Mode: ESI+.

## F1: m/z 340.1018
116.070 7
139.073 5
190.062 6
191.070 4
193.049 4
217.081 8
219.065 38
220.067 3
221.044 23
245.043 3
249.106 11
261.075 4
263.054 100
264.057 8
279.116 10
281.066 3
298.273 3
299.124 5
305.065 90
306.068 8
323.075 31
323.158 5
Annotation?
The ion is C15H18NO8+. Retention 2.9 min.
Peak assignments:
323.075 C15H15O8+ loss of NH3
305.065 C15H13O7+ loss of H2O + NH3
263.054 C13H11O6+ loss of C2H7NO2
221.044 C11H9O5+
219.065 C12H11O4+
193.049 C10H9O4+

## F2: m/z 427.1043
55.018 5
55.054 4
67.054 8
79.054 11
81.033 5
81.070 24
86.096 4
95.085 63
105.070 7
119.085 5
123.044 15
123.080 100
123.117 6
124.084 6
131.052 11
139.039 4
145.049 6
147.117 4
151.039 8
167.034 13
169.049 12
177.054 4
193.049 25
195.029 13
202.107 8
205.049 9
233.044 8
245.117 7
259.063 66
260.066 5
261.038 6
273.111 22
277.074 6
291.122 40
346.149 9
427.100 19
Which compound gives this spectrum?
Ion C19H23O9S+, likely [M+H]+ of C19H22O9S; structure open. Likely class: Macrolides and analogues. Retention 3.1 min.
Ranked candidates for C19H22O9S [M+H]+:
CC1CCCC(S(=O)CC(=O)C(=O)O)CC(=O)c2c(O)cc(O)cc2CC(=O)O1 (in silico) 7%
Cyclosulfoxicurvularin, CC1CCCC2C(C(=O)c3c(O)cc(O)cc3CC(=O)O1)C(O)(C(=O)O)C[S+]2[O-] 5%
other 88%
Peak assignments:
427.100 C19H23O9S+ (precursor)
291.122 C16H19O5+
277.074 C11H17O6S+
273.111 C16H17O4+
261.038 C13H9O6+
259.063 C11H15O5S+
245.117 C15H17O3+
233.044 C12H9O5+
205.049 C11H9O4+
195.029 C9H7O5+
193.049 C10H9O4+
177.054 C10H9O3+
169.049 C8H9O4+
167.034 C8H7O4+
151.039 C8H7O3+
147.117 C11H15+
145.049 C6H9O4+
139.039 C7H7O3+
131.052 C6H11OS+
123.117 C9H15+
123.080 C8H11O+
123.044 C7H7O2+
119.085 C9H11+
105.070 C8H9+
95.085 C7H11+
81.070 C6H9+
81.033 C5H5O+
79.054 C6H7+
67.054 C5H7+
55.054 C4H7+
55.018 C3H3O+

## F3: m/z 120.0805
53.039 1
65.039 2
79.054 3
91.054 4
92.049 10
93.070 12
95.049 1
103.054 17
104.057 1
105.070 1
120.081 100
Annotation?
The ion is C8H10N+. Possibly formed in the source. Retention 2.8 min.
Peak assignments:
120.081 C8H10N+ (precursor)
103.054 C8H7+ loss of NH3
93.070 C7H9+ loss of HCN
92.049 C6H6N+ loss of C2H4
91.054 C7H7+ loss of CH3N
79.054 C6H7+ loss of C2H3N
65.039 C5H5+ loss of C3H5N

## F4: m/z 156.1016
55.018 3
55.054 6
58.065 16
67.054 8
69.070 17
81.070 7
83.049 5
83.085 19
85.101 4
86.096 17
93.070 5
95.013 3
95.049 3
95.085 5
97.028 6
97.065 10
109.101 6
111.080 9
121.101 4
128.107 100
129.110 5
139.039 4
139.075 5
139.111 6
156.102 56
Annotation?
Formula C8H13NO2, ion [M+H]+. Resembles Bemegride (CCC1(C)CC(=O)NC(=O)C1) but not peak for peak; possibly an isomer. Belongs to Organoheterocyclic compounds > Piperidines. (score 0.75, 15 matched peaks). Retention 2.8 min.
Peak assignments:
156.102 C8H14NO2+ (precursor)
139.075 C8H11O2+ loss of NH3
128.107 C7H14NO+ loss of CO
111.080 C7H11O+ loss of CH3NO
97.065 C6H9O+ loss of C2H5NO
93.070 C7H9+ loss of CH5NO2
86.096 C5H12N+ loss of C3H2O2
85.101 C6H13+ loss of C2HNO2
83.085 C6H11+ loss of C2H3NO2
69.070 C5H9+ loss of C3H5NO2
67.054 C5H7+ loss of C3H7NO2
55.054 C4H7+
55.018 C3H3O+

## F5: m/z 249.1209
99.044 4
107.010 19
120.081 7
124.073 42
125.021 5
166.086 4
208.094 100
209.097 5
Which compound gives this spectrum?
Unassigned. Retention 2.9 min.

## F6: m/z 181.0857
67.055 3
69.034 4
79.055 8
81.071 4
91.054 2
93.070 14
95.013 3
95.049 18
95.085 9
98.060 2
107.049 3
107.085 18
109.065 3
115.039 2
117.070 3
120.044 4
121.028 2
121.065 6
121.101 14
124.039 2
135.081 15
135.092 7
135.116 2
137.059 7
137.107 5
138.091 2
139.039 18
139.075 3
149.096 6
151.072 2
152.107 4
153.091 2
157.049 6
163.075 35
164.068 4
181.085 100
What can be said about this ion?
The ion is C10H13O3+. Retention 2.9 min.
Peak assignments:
181.085 C10H13O3+ (precursor)
163.075 C10H11O2+ loss of H2O
153.091 C9H13O2+ loss of CO
139.075 C8H11O2+ loss of C2H2O
139.039 C7H7O3+ loss of C3H6
137.059 C8H9O2+ loss of C2H4O
135.081 C9H11O+ loss of CH2O2
121.065 C8H9O+ loss of C2H4O2
121.028 C7H5O2+ loss of C3H8O
117.070 C9H9+ loss of CH2O2 + H2O
115.039 C5H7O3+ loss of C5H6
109.065 C7H9O+ loss of C3H4O2
107.085 C8H11+ loss of C2H2O3
107.049 C7H7O+ loss of C3H6O2
95.085 C7H11+ loss of C3H2O3
95.049 C6H7O+ loss of C4H6O2
95.013 C5H3O2+ loss of C5H10O
93.070 C7H9+ loss of C3H4O3
91.054 C7H7+ loss of C3H6O3
81.071 C6H9+
79.055 C6H7+
69.034 C4H5O+

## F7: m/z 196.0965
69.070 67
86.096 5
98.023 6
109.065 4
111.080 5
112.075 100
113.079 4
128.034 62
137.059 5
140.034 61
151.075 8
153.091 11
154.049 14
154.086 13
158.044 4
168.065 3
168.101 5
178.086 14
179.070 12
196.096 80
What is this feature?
The ion is C10H14NO3+. Retention 3.1 min.
Peak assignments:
196.096 C10H14NO3+ (precursor)
179.070 C10H11O3+ loss of NH3
178.086 C10H12NO2+ loss of H2O
168.101 C9H14NO2+ loss of CO
154.086 C8H12NO2+ loss of C2H2O
154.049 C7H8NO3+ loss of C3H6
153.091 C9H13O2+ loss of HNCO
151.075 C9H11O2+ loss of CH3NO
140.034 C6H6NO3+ loss of C4H8
137.059 C8H9O2+ loss of C2H5NO
128.034 C5H6NO3+ loss of C5H8
112.075 C6H10NO+ loss of C4H4O2
111.080 C7H11O+ loss of C3H3NO2
98.023 C4H4NO2+ loss of C6H10O
69.070 C5H9+

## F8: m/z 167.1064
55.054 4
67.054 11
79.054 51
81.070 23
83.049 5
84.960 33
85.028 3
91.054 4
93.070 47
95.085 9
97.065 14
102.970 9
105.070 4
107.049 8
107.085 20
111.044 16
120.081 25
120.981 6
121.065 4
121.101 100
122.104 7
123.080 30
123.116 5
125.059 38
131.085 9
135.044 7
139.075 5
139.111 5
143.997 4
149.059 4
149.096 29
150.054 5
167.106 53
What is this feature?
Formula only (level 4): ion C10H15O2+; adduct uncertain. Retention 2.9 min.
Peak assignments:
167.106 C10H15O2+ (precursor)
149.096 C10H13O+ loss of H2O
139.111 C9H15O+ loss of CO
139.075 C8H11O2+ loss of C2H4
131.085 C10H11+ loss of 2 H2O
125.059 C7H9O2+ loss of C3H6
123.116 C9H15+ loss of CO2
123.080 C8H11O+ loss of C2H4O
121.101 C9H13+ loss of CH2O2
121.065 C8H9O+ loss of C2H6O
111.044 C6H7O2+ loss of C4H8
107.085 C8H11+ loss of C2H4O2
107.049 C7H7O+ loss of C3H8O
97.065 C6H9O+ loss of C4H6O
95.085 C7H11+ loss of C3H4O2
93.070 C7H9+ loss of C3H6O2
91.054 C7H7+ loss of C3H8O2
83.049 C5H7O+ loss of C5H8O
81.070 C6H9+ loss of C4H6O2
79.054 C6H7+ loss of C4H8O2
67.054 C5H7+

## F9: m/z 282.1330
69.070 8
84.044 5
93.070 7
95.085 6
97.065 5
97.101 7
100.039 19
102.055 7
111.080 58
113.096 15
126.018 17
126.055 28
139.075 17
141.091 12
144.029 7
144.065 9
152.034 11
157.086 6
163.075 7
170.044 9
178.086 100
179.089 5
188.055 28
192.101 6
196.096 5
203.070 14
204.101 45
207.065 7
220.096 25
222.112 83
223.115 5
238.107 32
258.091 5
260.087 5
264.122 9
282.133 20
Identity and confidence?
Ion C14H20NO5+, likely [M+H]+ of C14H19NO5; structure open. Retention 3.2 min.
Peak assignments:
282.133 C14H20NO5+ (precursor)
264.122 C14H18NO4+ loss of H2O
238.107 C12H16NO4+ loss of C2H4O
222.112 C12H16NO3+ loss of C2H4O2
220.096 C12H14NO3+ loss of C2H6O2
207.065 C11H11O4+ loss of C3H9NO
204.101 C12H14NO2+ loss of C2H6O3
203.070 C12H11O3+ loss of C2H9NO2
196.096 C10H14NO3+ loss of C4H6O2
192.101 C11H14NO2+ loss of C3H6O3
188.055 C7H10NO5+ loss of C7H10
178.086 C10H12NO2+
170.044 C7H8NO4+
163.075 C10H11O2+
157.086 C8H13O3+
152.034 C7H6NO3+
144.065 C6H10NO3+
144.029 C5H6NO4+
141.091 C8H13O2+
139.075 C8H11O2+
126.055 C6H8NO2+
126.018 C5H4NO3+
113.096 C7H13O+
111.080 C7H11O+
102.055 C4H8NO2+
100.039 C4H6NO2+
97.101 C7H13+
97.065 C6H9O+
95.085 C7H11+
93.070 C7H9+
84.044 C4H6NO+
69.070 C5H9+

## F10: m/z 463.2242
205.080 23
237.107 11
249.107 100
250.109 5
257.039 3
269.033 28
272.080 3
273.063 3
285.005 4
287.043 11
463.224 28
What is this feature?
No annotation. Retention 2.9 min.

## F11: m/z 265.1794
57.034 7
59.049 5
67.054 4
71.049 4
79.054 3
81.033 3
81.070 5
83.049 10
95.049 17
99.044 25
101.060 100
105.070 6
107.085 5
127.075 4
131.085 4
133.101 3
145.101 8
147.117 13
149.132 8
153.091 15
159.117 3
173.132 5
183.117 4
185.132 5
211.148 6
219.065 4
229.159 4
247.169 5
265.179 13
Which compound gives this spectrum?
The ion is C16H25O3+. Retention 2.9 min.
Peak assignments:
265.179 C16H25O3+ (precursor)
247.169 C16H23O2+ loss of H2O
229.159 C16H21O+ loss of 2 H2O
211.148 C16H19+ loss of 3 H2O
185.132 C14H17+ loss of C2H8O3
183.117 C14H15+ loss of C2H10O3
173.132 C13H17+ loss of C3H8O3
153.091 C9H13O2+
149.132 C11H17+
147.117 C11H15+
145.101 C11H13+
107.085 C8H11+
105.070 C8H9+
101.060 C5H9O2+
99.044 C5H7O2+
95.049 C6H7O+
83.049 C5H7O+
81.070 C6H9+
59.049 C3H7O+
57.034 C3H5O+

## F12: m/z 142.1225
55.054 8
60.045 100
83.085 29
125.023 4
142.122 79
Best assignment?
Ion C8H16NO+, likely [M+H]+ of C8H15NO; structure open. Retention 2.9 min.
Ranked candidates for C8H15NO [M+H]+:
N-Cyclohexylacetamide, CC(=O)NC1CCCCC1 47%
other 53%
Peak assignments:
142.122 C8H16NO+ (precursor)
83.085 C6H11+ loss of C2H5NO
60.045 C2H6NO+ loss of C6H10
55.054 C4H7+ loss of C4H9NO

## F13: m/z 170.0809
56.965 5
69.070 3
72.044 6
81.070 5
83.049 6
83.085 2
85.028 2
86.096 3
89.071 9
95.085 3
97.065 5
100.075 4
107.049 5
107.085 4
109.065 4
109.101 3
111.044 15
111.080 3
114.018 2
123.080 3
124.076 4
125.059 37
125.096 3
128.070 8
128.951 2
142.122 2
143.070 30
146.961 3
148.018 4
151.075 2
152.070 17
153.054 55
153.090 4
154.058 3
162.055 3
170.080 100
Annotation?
The ion is C8H12NO3+. Retention 3.1 min.
Peak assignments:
170.080 C8H12NO3+ (precursor)
153.054 C8H9O3+ loss of NH3
152.070 C8H10NO2+ loss of H2O
143.070 C7H11O3+ loss of HCN
128.070 C6H10NO2+ loss of C2H2O
125.059 C7H9O2+ loss of CH3NO
124.076 C7H10NO+ loss of CH2O2
114.018 C4H4NO3+ loss of C4H8
111.080 C7H11O+ loss of CHNO2
111.044 C6H7O2+ loss of C2H5NO
109.065 C7H9O+ loss of CH3NO2
107.049 C7H7O+ loss of CH5NO2
100.075 C5H10NO+ loss of C3H2O2
97.065 C6H9O+ loss of C2H3NO2
95.085 C7H11+ loss of CHNO3
86.096 C5H12N+ loss of C3O3
83.085 C6H11+ loss of C2HNO3
83.049 C5H7O+ loss of C3H5NO2
81.070 C6H9+ loss of C2H3NO3
72.044 C3H6NO+ loss of C5H6O2
69.070 C5H9+

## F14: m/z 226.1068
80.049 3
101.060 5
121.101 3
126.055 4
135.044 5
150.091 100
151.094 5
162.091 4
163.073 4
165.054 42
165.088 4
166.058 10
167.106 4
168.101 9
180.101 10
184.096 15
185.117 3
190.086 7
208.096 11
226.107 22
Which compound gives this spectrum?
Ion C11H16NO4+, likely [M+H]+ of C11H15NO4; structure open. Retention 3.1 min.
Peak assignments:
226.107 C11H16NO4+ (precursor)
208.096 C11H14NO3+ loss of H2O
190.086 C11H12NO2+ loss of 2 H2O
184.096 C9H14NO3+ loss of C2H2O
180.101 C10H14NO2+ loss of CH2O2
168.101 C9H14NO2+ loss of C2H2O2
167.106 C10H15O2+ loss of CHNO2
165.054 C9H9O3+ loss of C2H7NO
150.091 C9H12NO+ loss of C2H4O3
135.044 C8H7O2+ loss of C3H9NO2
126.055 C6H8NO2+
101.060 C5H9O2+

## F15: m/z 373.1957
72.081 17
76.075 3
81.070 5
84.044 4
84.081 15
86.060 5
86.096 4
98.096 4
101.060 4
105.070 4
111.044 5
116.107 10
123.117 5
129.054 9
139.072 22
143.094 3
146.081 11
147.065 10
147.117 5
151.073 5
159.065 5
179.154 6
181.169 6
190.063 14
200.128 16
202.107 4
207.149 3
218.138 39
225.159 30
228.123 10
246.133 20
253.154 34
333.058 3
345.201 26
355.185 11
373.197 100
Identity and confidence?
Ion C17H29N2O7+, likely [M+H]+ of C17H28N2O7; structure open. Retention 3.1 min.
Peak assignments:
373.197 C17H29N2O7+ (precursor)
355.185 C17H27N2O6+ loss of H2O
345.201 C16H29N2O6+ loss of CO
253.154 C13H21N2O3+
246.133 C11H20NO5+
228.123 C11H18NO4+
225.159 C12H21N2O2+
218.138 C10H20NO4+
207.149 C12H19N2O+
202.107 C9H16NO4+
200.128 C10H18NO3+
190.063 C11H10O3+•
181.169 C11H21N2+
179.154 C11H19N2+
159.065 C7H11O4+
147.117 C11H15+
147.065 C6H11O4+
146.081 C6H12NO3+
129.054 C6H9O3+
123.117 C9H15+
116.107 C6H14NO+
111.044 C6H7O2+
105.070 C8H9+
101.060 C5H9O2+
98.096 C6H12N+
86.096 C5H12N+
86.060 C4H8NO+
84.081 C5H10N+
84.044 C4H6NO+
81.070 C6H9+
76.075 C3H10NO+
72.081 C4H10N+

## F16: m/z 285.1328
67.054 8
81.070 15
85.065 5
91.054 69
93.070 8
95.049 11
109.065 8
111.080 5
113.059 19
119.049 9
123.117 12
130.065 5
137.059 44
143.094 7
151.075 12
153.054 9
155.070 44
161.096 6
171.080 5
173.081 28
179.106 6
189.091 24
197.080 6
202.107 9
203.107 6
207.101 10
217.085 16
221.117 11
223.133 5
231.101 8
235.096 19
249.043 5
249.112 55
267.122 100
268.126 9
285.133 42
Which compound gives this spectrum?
Ion C14H21O6+, likely [M+H]+ of C14H20O6; structure open. Retention 3.1 min.
Peak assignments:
285.133 C14H21O6+ (precursor)
267.122 C14H19O5+ loss of H2O
249.112 C14H17O4+ loss of 2 H2O
235.096 C13H15O4+ loss of CH6O2
231.101 C14H15O3+ loss of 3 H2O
223.133 C13H19O3+ loss of CH2O3
221.117 C13H17O3+ loss of CH2O2 + H2O
217.085 C13H13O3+ loss of CH8O3
207.101 C12H15O3+ loss of C2H6O3
203.107 C13H15O2+ loss of CH6O4
197.080 C10H13O4+ loss of C4H8O2
189.091 C12H13O2+ loss of C2H8O4
179.106 C11H15O2+
173.081 C8H13O4+
171.080 C12H11O+
161.096 C11H13O+
155.070 C8H11O3+
153.054 C8H9O3+
151.075 C9H11O2+
137.059 C8H9O2+
123.117 C9H15+
119.049 C8H7O+
113.059 C6H9O2+
111.080 C7H11O+
109.065 C7H9O+
95.049 C6H7O+
93.070 C7H9+
91.054 C7H7+
85.065 C5H9O+
81.070 C6H9+
67.054 C5H7+

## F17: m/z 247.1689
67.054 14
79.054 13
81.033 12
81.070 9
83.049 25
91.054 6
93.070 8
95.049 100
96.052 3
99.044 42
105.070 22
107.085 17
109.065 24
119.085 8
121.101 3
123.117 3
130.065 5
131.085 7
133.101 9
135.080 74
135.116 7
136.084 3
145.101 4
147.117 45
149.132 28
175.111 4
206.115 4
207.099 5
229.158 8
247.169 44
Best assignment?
The ion is C16H23O2+. Retention 2.9 min.
Peak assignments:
247.169 C16H23O2+ (precursor)
229.158 C16H21O+ loss of H2O
175.111 C12H15O+ loss of C4H8O
149.132 C11H17+ loss of C5H6O2
147.117 C11H15+
145.101 C11H13+
135.116 C10H15+
135.080 C9H11O+
133.101 C10H13+
131.085 C10H11+
119.085 C9H11+
109.065 C7H9O+
107.085 C8H11+
105.070 C8H9+
99.044 C5H7O2+
95.049 C6H7O+
93.070 C7H9+
91.054 C7H7+
83.049 C5H7O+
81.070 C6H9+
81.033 C5H5O+
79.054 C6H7+
67.054 C5H7+

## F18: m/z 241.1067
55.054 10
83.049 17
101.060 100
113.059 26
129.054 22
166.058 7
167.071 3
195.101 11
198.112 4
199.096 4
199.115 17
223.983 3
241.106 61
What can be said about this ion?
Ion C12H17O5+, likely [M+H]+ of C12H16O5; structure open. Retention 3.0 min.
Peak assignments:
241.106 C12H17O5+ (precursor)
199.096 C10H15O4+ loss of C2H2O
195.101 C11H15O3+ loss of CH2O2
129.054 C6H9O3+
113.059 C6H9O2+
101.060 C5H9O2+
83.049 C5H7O+
55.054 C4H7+

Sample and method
Sample origin: Alternaria
MS platform: Q Exactive
Extract: ethyl acetate
Time: 3 weeks
Method: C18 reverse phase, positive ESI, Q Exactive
Material: fungal culture extract
Project: Chemical and Genetic Fungal Diversity
Repository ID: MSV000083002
